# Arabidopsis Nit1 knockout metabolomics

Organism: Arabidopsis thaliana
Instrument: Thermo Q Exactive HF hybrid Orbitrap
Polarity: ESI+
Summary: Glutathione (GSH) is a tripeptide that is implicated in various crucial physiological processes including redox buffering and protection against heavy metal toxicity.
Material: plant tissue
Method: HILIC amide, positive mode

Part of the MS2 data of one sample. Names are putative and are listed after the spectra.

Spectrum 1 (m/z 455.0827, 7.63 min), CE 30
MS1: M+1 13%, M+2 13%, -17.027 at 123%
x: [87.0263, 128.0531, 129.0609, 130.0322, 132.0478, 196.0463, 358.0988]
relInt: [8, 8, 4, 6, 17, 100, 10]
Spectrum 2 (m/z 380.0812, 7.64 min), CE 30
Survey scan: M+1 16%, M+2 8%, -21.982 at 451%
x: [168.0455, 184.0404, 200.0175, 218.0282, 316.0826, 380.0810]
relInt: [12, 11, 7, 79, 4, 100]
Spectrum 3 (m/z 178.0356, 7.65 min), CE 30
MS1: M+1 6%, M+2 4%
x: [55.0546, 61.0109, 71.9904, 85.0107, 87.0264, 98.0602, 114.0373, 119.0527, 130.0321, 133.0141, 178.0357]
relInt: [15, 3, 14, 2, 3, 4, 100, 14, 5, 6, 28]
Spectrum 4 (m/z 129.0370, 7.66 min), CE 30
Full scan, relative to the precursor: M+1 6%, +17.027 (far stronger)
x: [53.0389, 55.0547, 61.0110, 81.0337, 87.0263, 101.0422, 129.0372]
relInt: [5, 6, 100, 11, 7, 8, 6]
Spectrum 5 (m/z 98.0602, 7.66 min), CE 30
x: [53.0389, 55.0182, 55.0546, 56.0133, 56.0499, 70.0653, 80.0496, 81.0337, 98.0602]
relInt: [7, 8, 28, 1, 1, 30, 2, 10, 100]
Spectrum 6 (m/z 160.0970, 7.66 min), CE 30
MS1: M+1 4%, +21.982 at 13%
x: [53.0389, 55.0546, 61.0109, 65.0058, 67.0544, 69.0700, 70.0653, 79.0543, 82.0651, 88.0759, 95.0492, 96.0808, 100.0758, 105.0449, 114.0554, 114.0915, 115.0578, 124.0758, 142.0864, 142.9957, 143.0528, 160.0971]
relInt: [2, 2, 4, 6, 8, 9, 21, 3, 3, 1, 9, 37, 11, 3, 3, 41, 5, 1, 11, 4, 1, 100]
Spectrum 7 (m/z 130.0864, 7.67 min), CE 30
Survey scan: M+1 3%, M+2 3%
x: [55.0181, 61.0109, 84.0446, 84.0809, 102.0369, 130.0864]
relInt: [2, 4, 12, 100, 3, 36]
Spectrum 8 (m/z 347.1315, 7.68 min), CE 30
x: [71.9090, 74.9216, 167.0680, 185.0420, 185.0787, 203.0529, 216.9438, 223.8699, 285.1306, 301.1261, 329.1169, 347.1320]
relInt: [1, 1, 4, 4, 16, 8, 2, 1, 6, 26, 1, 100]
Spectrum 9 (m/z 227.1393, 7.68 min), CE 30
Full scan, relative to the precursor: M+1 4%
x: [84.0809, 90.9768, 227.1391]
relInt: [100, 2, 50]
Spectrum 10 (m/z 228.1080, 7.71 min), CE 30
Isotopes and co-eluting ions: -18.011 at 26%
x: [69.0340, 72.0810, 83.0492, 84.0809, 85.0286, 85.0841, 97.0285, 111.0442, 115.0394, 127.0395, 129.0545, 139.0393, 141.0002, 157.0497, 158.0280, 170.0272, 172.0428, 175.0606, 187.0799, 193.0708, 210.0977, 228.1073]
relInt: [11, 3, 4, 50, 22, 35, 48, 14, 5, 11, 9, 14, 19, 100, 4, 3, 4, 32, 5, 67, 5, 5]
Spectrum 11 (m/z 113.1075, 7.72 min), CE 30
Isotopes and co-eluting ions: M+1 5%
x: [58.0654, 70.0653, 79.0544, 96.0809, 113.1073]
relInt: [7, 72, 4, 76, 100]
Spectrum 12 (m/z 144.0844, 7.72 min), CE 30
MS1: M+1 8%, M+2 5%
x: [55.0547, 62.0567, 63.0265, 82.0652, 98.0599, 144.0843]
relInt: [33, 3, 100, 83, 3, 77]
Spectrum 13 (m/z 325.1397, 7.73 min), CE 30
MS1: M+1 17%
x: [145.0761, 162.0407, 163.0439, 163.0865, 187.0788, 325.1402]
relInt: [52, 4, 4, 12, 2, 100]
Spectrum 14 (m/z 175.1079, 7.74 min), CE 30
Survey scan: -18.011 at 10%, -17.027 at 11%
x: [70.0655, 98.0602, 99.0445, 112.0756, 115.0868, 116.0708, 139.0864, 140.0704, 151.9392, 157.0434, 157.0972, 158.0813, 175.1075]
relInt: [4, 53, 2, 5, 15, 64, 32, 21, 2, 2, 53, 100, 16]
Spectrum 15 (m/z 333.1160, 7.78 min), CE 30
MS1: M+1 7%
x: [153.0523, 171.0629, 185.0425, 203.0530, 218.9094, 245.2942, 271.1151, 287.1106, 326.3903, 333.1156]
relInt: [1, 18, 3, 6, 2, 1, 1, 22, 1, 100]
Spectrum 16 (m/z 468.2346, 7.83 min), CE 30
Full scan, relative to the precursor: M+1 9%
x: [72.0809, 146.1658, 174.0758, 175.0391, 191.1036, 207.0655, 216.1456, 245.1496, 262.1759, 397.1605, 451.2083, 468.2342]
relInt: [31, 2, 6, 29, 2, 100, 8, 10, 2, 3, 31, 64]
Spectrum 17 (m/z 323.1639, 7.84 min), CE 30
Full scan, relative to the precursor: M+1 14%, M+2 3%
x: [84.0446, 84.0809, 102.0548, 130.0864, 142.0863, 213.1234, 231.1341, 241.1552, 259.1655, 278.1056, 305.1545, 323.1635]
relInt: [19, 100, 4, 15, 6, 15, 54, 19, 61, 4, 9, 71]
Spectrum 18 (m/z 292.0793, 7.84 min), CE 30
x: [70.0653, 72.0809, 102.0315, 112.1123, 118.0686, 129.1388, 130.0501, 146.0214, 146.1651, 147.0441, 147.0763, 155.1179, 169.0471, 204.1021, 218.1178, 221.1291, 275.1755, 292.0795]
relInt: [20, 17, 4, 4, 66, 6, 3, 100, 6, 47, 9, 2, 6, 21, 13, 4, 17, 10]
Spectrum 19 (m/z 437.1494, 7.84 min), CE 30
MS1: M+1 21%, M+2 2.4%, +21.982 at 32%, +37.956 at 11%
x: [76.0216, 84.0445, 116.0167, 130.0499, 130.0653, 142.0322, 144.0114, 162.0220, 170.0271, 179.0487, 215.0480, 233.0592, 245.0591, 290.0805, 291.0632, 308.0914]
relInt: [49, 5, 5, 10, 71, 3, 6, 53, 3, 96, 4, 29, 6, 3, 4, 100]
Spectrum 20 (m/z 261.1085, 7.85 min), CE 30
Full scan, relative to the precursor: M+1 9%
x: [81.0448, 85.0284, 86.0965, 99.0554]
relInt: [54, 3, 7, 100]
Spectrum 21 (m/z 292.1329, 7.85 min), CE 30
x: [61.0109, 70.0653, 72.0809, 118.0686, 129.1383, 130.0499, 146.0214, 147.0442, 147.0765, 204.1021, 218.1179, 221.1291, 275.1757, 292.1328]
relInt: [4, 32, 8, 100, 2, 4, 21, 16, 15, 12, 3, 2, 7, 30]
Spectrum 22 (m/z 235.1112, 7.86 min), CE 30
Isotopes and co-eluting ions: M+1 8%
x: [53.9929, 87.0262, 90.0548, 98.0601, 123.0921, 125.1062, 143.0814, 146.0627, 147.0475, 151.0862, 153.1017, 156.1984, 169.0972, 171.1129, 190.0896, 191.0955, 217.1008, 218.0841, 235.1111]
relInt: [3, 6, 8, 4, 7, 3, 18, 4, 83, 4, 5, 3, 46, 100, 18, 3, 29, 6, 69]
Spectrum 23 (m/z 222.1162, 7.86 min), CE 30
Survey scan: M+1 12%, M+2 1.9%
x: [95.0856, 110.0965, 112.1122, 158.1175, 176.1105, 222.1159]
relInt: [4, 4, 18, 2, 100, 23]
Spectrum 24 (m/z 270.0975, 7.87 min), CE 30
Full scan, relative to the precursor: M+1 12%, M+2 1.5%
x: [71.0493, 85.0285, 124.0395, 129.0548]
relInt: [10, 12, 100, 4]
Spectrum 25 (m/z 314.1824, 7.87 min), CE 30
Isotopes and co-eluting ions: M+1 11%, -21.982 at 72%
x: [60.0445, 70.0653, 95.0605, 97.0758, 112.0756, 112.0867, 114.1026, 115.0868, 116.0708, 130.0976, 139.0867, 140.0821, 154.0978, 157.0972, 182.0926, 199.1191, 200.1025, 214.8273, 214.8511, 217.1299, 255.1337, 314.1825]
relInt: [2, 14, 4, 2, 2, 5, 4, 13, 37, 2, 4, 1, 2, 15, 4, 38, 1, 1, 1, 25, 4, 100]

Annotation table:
1 (455.0827): [M+NH4]+, C12H23NO10S3, CS(=O)CCCCC(=NOS(=O)(=O)O)SC1OC(CO)C(O)C(O)C1O, Glucoraphanin [level 2].
Annotated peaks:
- 358.0988 C12H24NO7S2+ (loss of H3NO3S)
- 132.0478 C5H10NOS+
- 130.0322 C5H8NOS+
- 128.0531 C6H10NS+
- 87.0263 C4H7S+
2 (380.0812): Ion C12H23NNaO7S2+, likely [M+Na]+ of C12H23NO7S2; structure open. Class: Organooxygen compounds. (p = 0.99).
Annotated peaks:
- 380.0810 C12H23NNaO7S2+ precursor
- 316.0826 C11H19NNaO6S+ (loss of CH4OS)
- 218.0282 C6H13NNaO2S2+
- 200.0175 C6H11NNaOS2+
Structure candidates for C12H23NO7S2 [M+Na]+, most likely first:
- 47% CS(=O)CCCCC(=NO)SC1OC(CO)C(O)C(O)C1O
- 53% something else
3 (178.0356): Level 2: sulforaphane | C6H11NOS2 | [M+H]+ | CS(=O)CCCCN=C=S. Belongs to Organosulfur compounds / Sulfoxides.
Annotated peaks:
- 178.0357 C6H12NOS2+ precursor
- 119.0527 C5H11OS+ (loss of CHNS)
- 114.0373 C5H8NS+ (loss of CH4OS)
- 71.9904 C2H2NS+
- 55.0546 C4H7+
4 (129.0370): The ion is C6H9OS+.
Annotated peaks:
- 129.0372 C6H9OS+ precursor
- 101.0422 C5H9S+ (loss of CO)
- 87.0263 C4H7S+ (loss of C2H2O)
- 81.0337 C5H5O+ (loss of CH4S)
- 61.0110 C2H5S+ (loss of C4H4O)
- 55.0547 C4H7+ (loss of C2H2OS)
- 53.0389 C4H5+ (loss of C2H4OS)
5 (98.0602): The ion is C5H8NO+. Possibly formed in the source. (p = 1.00).
Annotated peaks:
- 98.0602 C5H8NO+ precursor
- 81.0337 C5H5O+ (loss of NH3)
- 80.0496 C5H6N+ (loss of H2O)
- 70.0653 C4H8N+ (loss of CO)
- 56.0133 C2H2NO+ (loss of C3H6)
- 55.0546 C4H7+ (loss of HNCO)
- 55.0182 C3H3O+ (loss of C2H5N)
- 53.0389 C4H5+ (loss of CH3NO)
6 (160.0970): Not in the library, but it fragments like a known compound (CC(NC(C(=O)O)C(C)O)C(=O)O) offset by -31.9898 = -O2. That gives C7H13NO3 ([M+H]+). The scaffold is a hypothesis.
Annotated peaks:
- 160.0971 C7H14NO3+ precursor
- 142.0864 C7H12NO2+ (loss of H2O)
- 124.0758 C7H10NO+ (loss of 2 H2O)
- 114.0915 C6H12NO+ (loss of CH2O2)
- 100.0758 C5H10NO+ (loss of C2H4O2)
- 96.0808 C6H10N+ (loss of CH2O2 + H2O)
- 82.0651 C5H8N+ (loss of C2H6O3)
- 70.0653 C4H8N+ (loss of C3H6O3)
7 (130.0864): Ion C6H12NO2+, likely [M+H]+ of C6H11NO2; structure open. Class: Carboxylic acids and derivatives.
Annotated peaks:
- 130.0864 C6H12NO2+ precursor
- 84.0809 C5H10N+ (loss of CH2O2)
- 84.0446 C4H6NO+ (loss of C2H6O)
Structure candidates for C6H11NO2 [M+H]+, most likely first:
- 5% Pipecolic acid, O=C(O)C1CCCCN1
- 4% 4-Methyl-2-pyroolidine carboxylic acid, CC1CNC(C(=O)O)C1
- 3% 2-iminohexanoic acid, CCCCC(=N)C(=O)O
- 88% something else
8 (347.1315): Ion C13H24NaO9+, likely [M+Na]+ of C13H24O9; structure open. (p = 0.97).
Annotated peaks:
- 347.1320 C13H24NaO9+ precursor
- 301.1261 C12H22NaO7+ (loss of CH2O2)
- 285.1306 C12H22NaO6+ (loss of CH2O3)
- 203.0529 C6H12NaO6+
- 185.0787 C7H14NaO4+
- 185.0420 C6H10NaO5+
- 167.0680 C7H12NaO3+
Structure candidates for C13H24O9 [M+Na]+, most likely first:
- 11% O=C(O)C(O)CCCCCOC1OC(CO)C(O)C(O)C1O (in silico)
- 89% something else
9 (227.1393): Ion C11H19N2O3+, likely [M+H]+ of C11H18N2O3; structure open. Class: Carboxylic acids and derivatives. (p = 0.99).
Annotated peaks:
- 227.1391 C11H19N2O3+ precursor
- 84.0809 C5H10N+
Structure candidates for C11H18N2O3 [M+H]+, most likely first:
- 39% 1-(piperidine-2-carbonyl)pyrrolidine-2-carboxylic acid, O=C(O)C1CCCN1C(=O)C1CCCCN1
- 61% something else
10 (228.1080): The ion is C7H18NO7+. (p = 1.00).
Annotated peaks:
- 228.1073 C7H18NO7+ precursor
- 210.0977 C7H16NO6+ (loss of H2O)
- 193.0708 C7H13O6+ (loss of H2O + NH3)
- 175.0606 C7H11O5+ (loss of 2 H2O + NH3)
- 157.0497 C7H9O4+ (loss of H9NO3)
- 139.0393 C7H7O3+ (loss of H11NO4)
- 129.0545 C6H9O3+ (loss of CH9NO4)
- 127.0395 C6H7O3+
- 115.0394 C5H7O3+
- 111.0442 C6H7O2+
- 97.0285 C5H5O2+
- 85.0286 C4H5O2+
- 83.0492 C5H7O+
- 69.0340 C4H5O+
11 (113.1075): Ion C6H13N2+, likely [M+H]+ of C6H12N2; structure open.
Annotated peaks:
- 113.1073 C6H13N2+ precursor
- 96.0809 C6H10N+ (loss of NH3)
- 70.0653 C4H8N+ (loss of C2H5N)
- 58.0654 C3H8N+ (loss of C3H5N)
12 (144.0844): Ion C7H14NS+, likely [M]+ of C7H14NS; structure open. (p = 0.83).
Annotated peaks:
- 144.0843 C7H14NS+ precursor
- 82.0652 C5H8N+ (loss of C2H6S)
- 63.0265 C2H7S+ (loss of C5H7N)
- 55.0547 C4H7+ (loss of C3H7NS)
Structure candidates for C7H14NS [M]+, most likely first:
- 20% C[S+](C)CCCCC#N (in silico)
- 80% something else
13 (325.1397): Ion C15H21N2O6+, likely [M+H]+ of C15H20N2O6; structure open. (p = 0.97).
Annotated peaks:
- 325.1402 C15H21N2O6+ precursor
- 163.0865 C9H11N2O+
- 162.0407 C5H8NO5+
- 145.0761 C9H9N2+
14 (175.1079): Ion C7H15N2O3+, likely [M+H]+ of C7H14N2O3; structure open. Class: Carboxylic acids and derivatives.
Annotated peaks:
- 175.1075 C7H15N2O3+ precursor
- 158.0813 C7H12NO3+ (loss of NH3)
- 157.0972 C7H13N2O2+ (loss of H2O)
- 140.0704 C7H10NO2+ (loss of H2O + NH3)
- 139.0864 C7H11N2O+ (loss of 2 H2O)
- 116.0708 C5H10NO2+ (loss of C2H5NO)
- 115.0868 C5H11N2O+ (loss of C2H4O2)
- 112.0756 C6H10NO+ (loss of CH5NO2)
- 98.0602 C5H8NO+ (loss of C2H7NO2)
15 (333.1160): Ion C12H22NaO9+, likely [M+Na]+ of C12H22O9; structure open. (p = 0.97).
Annotated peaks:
- 333.1156 C12H22NaO9+ precursor
- 287.1106 C11H20NaO7+ (loss of CH2O2)
- 271.1151 C11H20NaO6+ (loss of CH2O3)
- 203.0530 C6H12NaO6+
- 185.0425 C6H10NaO5+
- 171.0629 C6H12NaO4+
- 153.0523 C6H10NaO3+
16 (468.2346): The ion is C22H34N3O8+. Class: Phenols.
Annotated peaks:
- 468.2342 C22H34N3O8+ precursor
- 451.2083 C22H31N2O8+ (loss of NH3)
- 245.1496 C11H21N2O4+
- 207.0655 C11H11O4+
- 175.0391 C10H7O3+
- 174.0758 C7H12NO4+
- 72.0809 C4H10N+
17 (323.1639): Ion formula probably C13H27N2O5S+. Class: Carboxylic acids and derivatives.
Annotated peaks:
- 323.1635 C13H27N2O5S+ precursor
- 278.1056 C11H20NO5S+ (loss of C2H7N)
- 259.1655 C12H23N2O4+ (loss of CH4OS)
- 241.1552 C12H21N2O3+ (loss of CH6O2S)
- 231.1341 C10H19N2O4+ (loss of C3H8OS)
- 213.1234 C10H17N2O3+
- 142.0863 C7H12NO2+
- 130.0864 C6H12NO2+
- 84.0809 C5H10N+
- 84.0446 C4H6NO+
18 (292.0793): The ion is C12H15NNaO6+. Another ion of the same compound would help confirm this.
Annotated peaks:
- 292.0795 C12H15NNaO6+ precursor
- 169.0471 C6H10NaO4+
- 147.0441 C9H7O2+
- 146.0214 C6H5NNaO2+
- 102.0315 C5H5NNa+
- 72.0809 C4H10N+
- 70.0653 C4H8N+
19 (437.1494): Level 2: C19H24N4O6S | [M+H]+ | O=C(O)CNC(=O)C(CS)NC(=O)CCC(NCc1c[nH]c2ccccc12)C(=O)O.
Annotated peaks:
- 290.0805 C10H16N3O5S+
- 170.0271 C7H8NO2S+
- 162.0220 C5H8NO3S+
- 144.0114 C5H6NO2S+
- 142.0322 C6H8NOS+
- 130.0653 C9H8N+ indolylmethyl (quinolinium)
- 130.0499 C5H8NO3+
- 116.0167 C4H6NOS+
- 84.0445 C4H6NO+
- 76.0216 C2H6NS+
20 (261.1085): Ion C10H17N2O6+, likely [M+H]+ of C10H16N2O6; structure open. Class: Organooxygen compounds. (p = 1.00).
Annotated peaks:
- 99.0554 C4H7N2O+
- 86.0965 C5H12N+
- 81.0448 C4H5N2+
Structure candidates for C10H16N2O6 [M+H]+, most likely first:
- 20% OCC1OC(OCc2cnc[nH]2)C(O)C(O)C1O (in silico)
- 80% something else
21 (292.1329): Ion C11H22N3O4S+, likely [M+H]+ of C11H21N3O4S; structure open. Class: Carboxylic acids and derivatives. (p = 0.99).
Annotated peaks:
- 292.1328 C11H22N3O4S+ precursor
- 147.0765 C5H11N2O3+
- 147.0442 C9H7O2+
- 118.0686 C5H12NS+
- 72.0809 C4H10N+
- 70.0653 C4H8N+
Structure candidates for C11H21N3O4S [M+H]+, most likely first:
- 22% CNC(CCSC)C(=O)NC(CCC(N)=O)C(=O)O (in silico)
- 78% something else
22 (235.1112): Ion C9H19N2O3S+, likely [M+H]+ of C9H18N2O3S; structure open. Class: Carboxylic acids and derivatives. (p = 0.72).
Annotated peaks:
- 235.1111 C9H19N2O3S+ precursor
- 218.0841 C9H16NO3S+ (loss of NH3)
- 217.1008 C9H17N2O2S+ (loss of H2O)
- 190.0896 C8H16NO2S+ (loss of CH3NO)
- 171.1129 C8H15N2O2+ (loss of CH4OS)
- 169.0972 C8H13N2O2+ (loss of CH6OS)
- 153.1017 C8H13N2O+ (loss of CH6O2S)
- 151.0862 C8H11N2O+ (loss of CH8O2S)
- 147.0475 C6H11O2S+ (loss of C3H8N2O)
- 143.0814 C6H11N2O2+ (loss of C3H8OS)
- 123.0921 C7H11N2+
- 90.0548 C3H8NO2+
- 87.0262 C4H7S+
23 (222.1162): Ion C9H20NO3S+, likely [M+H]+ of C9H19NO3S; structure open.
Annotated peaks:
- 222.1159 C9H20NO3S+ precursor
- 176.1105 C8H18NOS+ (loss of CH2O2)
- 112.1122 C7H14N+
Structure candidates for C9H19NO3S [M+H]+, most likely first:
- 10% CS(=O)CCCCCCC(N)C(=O)O (in silico)
- 4% N-hydroxytetrahomomethionine, CSCCCCCCC(NO)C(=O)O
- 86% something else
24 (270.0975): The ion is C12H16NO6+.
Annotated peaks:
- 124.0395 C6H6NO2+
- 85.0285 C4H5O2+
- 71.0493 C4H7O+
Structure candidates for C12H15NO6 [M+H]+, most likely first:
- 14% CC1OC([n+]2cccc(C(=O)[O-])c2)C(O)C(O)C1O (in silico)
- 7% CC1OC(OC(=O)c2cccnc2)C(O)C(O)C1O
- 79% something else
25 (314.1824): Ion C13H24N5O4+, likely [M+H]+ of C13H23N5O4; structure open. Class: Polypeptides. (p = 1.00).
Annotated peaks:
- 314.1825 C13H24N5O4+ precursor
- 255.1337 C12H19N2O4+ (loss of CH5N3)
- 217.1299 C8H17N4O3+ (loss of C5H7NO)
- 199.1191 C8H15N4O2+
- 182.0926 C8H12N3O2+
- 157.0972 C7H13N2O2+
- 154.0978 C7H12N3O+
- 139.0867 C7H11N2O+
- 130.0976 C5H12N3O+
- 116.0708 C5H10NO2+
- 115.0868 C5H11N2O+
- 114.1026 C5H12N3+
- 112.0867 C5H10N3+
- 112.0756 C6H10NO+
- 97.0758 C5H9N2+
- 95.0605 C5H7N2+
- 70.0653 C4H8N+
- 60.0445 C2H6NO+
Structure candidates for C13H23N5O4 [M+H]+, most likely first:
- 21% CC(=O)NC(CCCNC(=N)N)C(=O)N1CCCC1C(=O)O (in silico)
- 79% something else
